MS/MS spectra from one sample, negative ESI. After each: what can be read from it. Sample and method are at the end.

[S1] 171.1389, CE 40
below 15% | 127.076 [C7H11O2- (C3H8 lost)]	96.960	78.959	127.112 [C8H15O- (C2H4O lost)]	99.045 [C5H7O2- (C5H12 lost)]	99.082 [C6H11O- (C4H8O lost)]	78.918	59.014 [C2H3O2- (C8H16 lost)]	58.067	160.923
above 15% of base peak | 171.139 [C10H19O2- (precursor)]
What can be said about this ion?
Ion C10H19O2-, likely [M-H]- of C10H20O2; structure open. Confidence 0.96. Elutes at 11.8 min.

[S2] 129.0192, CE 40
above 15% of base peak | 85.029 [C4H5O2- (CO2 lost)]	83.013 [C4H3O2- (CH2O2 lost)]	57.034 [C3H5O- (C2O3 lost)]	58.994	111.045	85.066	68.924
Best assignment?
Ion formula C5H5O4-; adduct and structure open. Confidence 1.00. Elutes at 11.7 min.

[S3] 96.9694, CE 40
above 15% of base peak | 78.959 [O3P- (H2O lost)]	96.969 [H2O4P- (precursor)]
What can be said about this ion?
Ion formula H2O4P-; adduct and structure open. May be an in-source fragment. Confidence 0.91. Elutes at 11.8 min.

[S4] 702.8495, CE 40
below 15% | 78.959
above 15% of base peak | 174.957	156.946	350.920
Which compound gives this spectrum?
No confident match or formula. Elutes at 11.7 min.

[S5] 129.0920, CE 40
below 15% | 85.029 [C4H5O2- (C3H8 lost)]	59.014 [C2H3O2- (C5H10 lost)]	111.044	58.993	85.066 [C5H9O- (C2H4O lost)]	58.944	57.034 [C3H5O- (C4H8O lost)]	73.984
above 15% of base peak | 129.092 [C7H13O2- (precursor)]
Best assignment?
Ion C7H13O2-, likely [M-H]- of C7H14O2; structure open. Class: Fatty Acyls. Confidence 0.95. Elutes at 11.5 min.
Chance of each structure for C7H14O2 [M-H]-: 0.04 3,4-dimethyl valeric acid, CC(C)C(C)CC(=O)O | 0.04 2-Ethyl-2-methylbutanoic acid, CCC(C)(CC)C(=O)O | 0.04 2,2-Dimethylpentanoic acid, CCCC(C)(C)C(=O)O | 0.88 none of these

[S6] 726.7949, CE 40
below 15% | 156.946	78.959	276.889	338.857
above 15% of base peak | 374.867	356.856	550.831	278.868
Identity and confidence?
Unassigned. Elutes at 11.7 min.

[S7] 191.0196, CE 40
below 15% | 191.020 [C6H7O7- (precursor)]	129.019 [C5H5O4- (CH2O3 lost)]	73.029	108.970	172.941	57.034 [C3H5O- (C3H2O6 lost)]	117.019	173.010	154.999
above 15% of base peak | 111.009 [C5H3O3- (CH4O4 lost)]	87.009 [C3H3O3- (C3H4O4 lost)]	85.029 [C4H5O2- (C2H2O5 lost)]
Annotation?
Citric acid, C6H8O7, [M-H]-, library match (level 2). SMILES O=C(O)CC(O)(CC(=O)O)C(=O)O. Elutes at 11.9 min.

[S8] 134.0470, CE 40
below 15% | 92.025 [C4H2N3- (CH2N2 lost)]	78.959
above 15% of base peak | 134.047 [C5H4N5- (precursor)]	107.036 [C4H3N4- (HCN lost)]
What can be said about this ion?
Ion formula C5H4N5-; adduct and structure open. Confidence 1.00. Elutes at 11.9 min.

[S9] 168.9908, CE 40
above 15% of base peak | 78.959 [O3P- (C3H6O3 lost)]	96.970 [H2O4P- (C3H4O2 lost)]	125.097
Identity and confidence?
Ion C3H6O6P-, likely [M-H]- of C3H7O6P; structure open. Confidence 0.97. Elutes at 11.7 min.
Chance of each structure for C3H7O6P [M-H]-: 0.45 Glyceraldehyde 3-phosphate, O=CC(O)COP(=O)(O)O | 0.55 none of these

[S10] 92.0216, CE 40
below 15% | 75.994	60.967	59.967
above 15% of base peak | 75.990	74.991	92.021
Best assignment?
No annotation. Elutes at 11.6 min.

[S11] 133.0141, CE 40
below 15% | 115.920	89.024 [C3H5O3- (CO2 lost)]	75.045	72.993 [C2HO3- (C2H4O2 lost)]
above 15% of base peak | 115.004 [C4H3O4- (H2O lost)]	71.014 [C3H3O2- (CH2O3 lost)]	133.015 [C4H5O5- (precursor)]	107.036	73.029
Which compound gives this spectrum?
Ion formula C4H5O5-; adduct and structure open. Confidence 1.00. Elutes at 11.6 min.

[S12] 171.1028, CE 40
below 15% | 127.113 [C8H15O- (CO2 lost)]	59.013 [C2H3O2- (C7H12O lost)]	109.066 [C7H9O- (C2H6O2 lost)]	135.900	127.950
above 15% of base peak | 171.104 [C9H15O3- (precursor)]	127.076 [C7H11O2- (C2H4O lost)]	96.960	78.959
Identity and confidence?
Ion formula C9H15O3-; adduct and structure open. Confidence 0.99. Elutes at 11.7 min.

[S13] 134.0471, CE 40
below 15% | 92.025 [C4H2N3- (CH2N2 lost)]
above 15% of base peak | 134.047 [C5H4N5- (precursor)]	107.036 [C4H3N4- (HCN lost)]
Which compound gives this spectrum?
Ion formula C5H4N5-; adduct and structure open. Confidence 1.00. Elutes at 11.7 min.

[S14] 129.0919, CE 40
below 15% | 85.029 [C4H5O2- (C3H8 lost)]	57.034 [C3H5O- (C4H8O lost)]	127.088	85.065 [C5H9O- (C2H4O lost)]	72.047	67.987	68.995
above 15% of base peak | 129.092
Annotation?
Ion C7H13O2-, likely [M-H]- of C7H14O2; structure open. Class: Fatty Acyls. Confidence 0.96. Elutes at 11.9 min.

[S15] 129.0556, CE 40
above 15% of base peak | 85.029 [C4H5O2- (C2H4O lost)]	85.066 [C5H9O- (CO2 lost)]	59.014 [C2H3O2- (C4H6O lost)]	57.034 [C3H5O- (C3H4O2 lost)]	83.050 [C5H7O- (CH2O2 lost)]	83.014 [C4H3O2- (C2H6O lost)]	73.029 [C3H5O2- (C3H4O lost)]
Best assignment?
Ion formula C6H9O3-; adduct and structure open. Confidence 1.00. Elutes at 11.7 min.

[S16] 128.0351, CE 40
below 15% | 82.030 [C4H4NO- (CH2O2 lost)]	84.045 [C4H6NO- (CO2 lost)]	107.126
above 15% of base peak | 128.035 [C5H6NO3- (precursor)]
Which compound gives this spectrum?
Ion formula C5H6NO3-; adduct and structure open. Confidence 1.00. Elutes at 11.7 min.

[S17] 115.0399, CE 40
above 15% of base peak | 71.050 [C4H7O- (CO2 lost)]	97.931	115.040 [C5H7O3- (precursor)]	97.030 [C5H5O2- (H2O lost)]	71.014 [C3H3O2- (C2H4O lost)]	83.014 [C4H3O2- (CH4O lost)]
Best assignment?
Ion C5H7O3-, likely [M-H]- of C5H8O3; structure open. Confidence 0.95. Elutes at 11.7 min.
Chance of each structure for C5H8O3 [M-H]-: 0.30 5-oxopentanoate, O=CCCCC(=O)O | 0.09 Levulinic acid, CC(=O)CCC(=O)O | 0.05 2-Oxopentanoic acid, CCCC(=O)C(=O)O | 0.04 2-Methylacetoacetic acid, CC(=O)C(C)C(=O)O | 0.52 none of these

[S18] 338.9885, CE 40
below 15% | 242.015	158.925	176.936
above 15% of base peak | 96.970 [H2O4P-]	78.959 [O3P-]
What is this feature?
Ion formula C6H13O12P2-; adduct and structure open. Class: Organooxygen compounds. Confidence 1.00. Elutes at 11.6 min.

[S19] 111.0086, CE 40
below 15% | 83.050	81.022	83.013 [C4H3O2- (CO lost)]
above 15% of base peak | 111.008 [C5H3O3- (precursor)]	67.019 [C4H3O- (CO2 lost)]	78.959
Best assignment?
Ion C5H3O3-, likely [M-H]- of C5H4O3; structure open. Confidence 0.99. Elutes at 11.5 min.
Chance of each structure for C5H4O3 [M-H]-: 0.16 2-Furoic acid, O=C(O)c1ccco1 | 0.08 Itaconic anhydride, C=C1CC(=O)OC1=O | 0.08 3-Furoic acid, O=C(O)c1ccoc1 | 0.04 6-hydroxypyran-2-one, O=c1cccc(O)o1 | 0.04 4-hydroxy-5-methylidenefuran-2-one, C=C1OC(=O)C=C1O | 0.60 none of these

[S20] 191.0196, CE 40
below 15% | 117.019 [C4H5O4- (C2H2O3 lost)]	73.029 [C3H5O2- (C3H2O5 lost)]	72.993 [C2HO3- (C4H6O4 lost)]	154.999	129.019 [C5H5O4- (CH2O3 lost)]	67.019	57.034
above 15% of base peak | 111.009 [C5H3O3- (CH4O4 lost)]	85.029 [C4H5O2- (C2H2O5 lost)]	191.020 [C6H7O7- (precursor)]	173.009 [C6H5O6- (H2O lost)]	87.009 [C3H3O3- (C3H4O4 lost)]
Best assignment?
[M-H]- of C6H8O7: Citric acid, O=C(O)CC(O)(CC(=O)O)C(=O)O. Class: Carboxylic acids and derivatives. Confidence 0.91. Elutes at 11.7 min.
Chance of each structure for C6H8O7 [M-H]-: 0.91 Citric acid, O=C(O)CC(O)(CC(=O)O)C(=O)O | 0.09 none of these

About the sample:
Instrument: Thermo Q Exactive HF-X Orbitrap
Sample metadata: run type: pooled QC; method: data-dependent MS/MS, negative mode; chromatography: HILIC; SeQuant ZIC- pHILIC (150 x 2.1mm,5um); material: Brain
Study: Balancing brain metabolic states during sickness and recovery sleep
